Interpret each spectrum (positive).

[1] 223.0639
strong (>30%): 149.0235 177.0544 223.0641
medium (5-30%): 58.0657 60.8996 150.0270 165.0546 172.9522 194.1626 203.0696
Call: No annotation. Retention time: 368 s.

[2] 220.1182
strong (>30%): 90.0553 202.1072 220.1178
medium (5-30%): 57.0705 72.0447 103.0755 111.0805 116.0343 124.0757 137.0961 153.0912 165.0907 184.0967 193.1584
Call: [M+H]+ of C9H17NO5. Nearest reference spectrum pantothenic acid, CC(C)(CO)C(O)C(=O)NCCC(=O)O; the fit is partial, so an isomer is as likely. Compound class: Organic oxygen compounds / Organooxygen compounds. Retention time: 420 s.
Annotated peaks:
- 57.0705 C4H9+
- 72.0447 C3H6NO+
- 90.0553 C3H8NO2+
- 103.0755 C5H11O2+
- 116.0343 C4H6NO3+
- 124.0757 C7H10NO+ loss of C2H8O4
- 184.0967 C9H14NO3+ loss of 2 H2O
- 202.1072 C9H16NO4+ loss of H2O
- 220.1178 C9H18NO5+ precursor

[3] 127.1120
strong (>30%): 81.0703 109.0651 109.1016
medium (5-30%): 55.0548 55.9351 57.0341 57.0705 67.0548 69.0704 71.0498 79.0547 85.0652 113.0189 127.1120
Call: C8H15O+; most likely C8H14O as [M+H]+. No structure assigned. Retention time: 447 s.
Annotated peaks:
- 55.0548 C4H7+ loss of C4H8O
- 57.0341 C3H5O+ loss of C5H10
- 57.0705 C4H9+ loss of C4H6O
- 67.0548 C5H7+ loss of C3H8O
- 69.0704 C5H9+ loss of C3H6O
- 71.0498 C4H7O+ loss of C4H8
- 79.0547 C6H7+ loss of C2H8O
- 81.0703 C6H9+ loss of C2H6O
- 85.0652 C5H9O+ loss of C3H6
- 109.1016 C8H13+ loss of H2O
- 127.1120 C8H15O+ precursor

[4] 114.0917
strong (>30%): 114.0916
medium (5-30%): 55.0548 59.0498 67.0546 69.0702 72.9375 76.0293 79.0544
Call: Composition C6H12NO+; not identified further. Retention time: 447 s.
Annotated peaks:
- 55.0548 C4H7+ loss of C2H5NO
- 59.0498 C3H7O+ loss of C3H5N
- 67.0546 C5H7+ loss of CH5NO
- 69.0702 C5H9+ loss of CH3NO
- 79.0544 C6H7+ loss of H2O + NH3
- 114.0916 C6H12NO+ precursor

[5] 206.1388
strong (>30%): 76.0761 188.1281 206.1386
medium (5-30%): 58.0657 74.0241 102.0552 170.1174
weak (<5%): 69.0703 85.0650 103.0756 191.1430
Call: Dexpanthenol, C9H19NO4, [M+H]+, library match (level 2). SMILES CC(C)(CO)C(O)C(=O)NCCCO. (Fatty Acyls). Retention time: 432 s.
Annotated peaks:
- 58.0657 C3H8N+
- 69.0703 C5H9+
- 74.0241 C2H4NO2+
- 76.0761 C3H10NO+
- 85.0650 C5H9O+
- 102.0552 C4H8NO2+ (*C(=O)NCCCO)
- 103.0756 C5H11O2+ (*C(O)C(C)(C)CO)
- 170.1174 C9H16NO2+ loss of 2 H2O
- 188.1281 C9H18NO3+ loss of H2O
- 206.1386 C9H20NO4+ precursor

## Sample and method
Source: Pavona decussata
Instrument: ThermoTM Q-ExactiveTM mass spectrometer
Preparation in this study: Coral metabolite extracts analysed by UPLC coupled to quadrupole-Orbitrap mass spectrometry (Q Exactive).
Sample: material: coral
Study: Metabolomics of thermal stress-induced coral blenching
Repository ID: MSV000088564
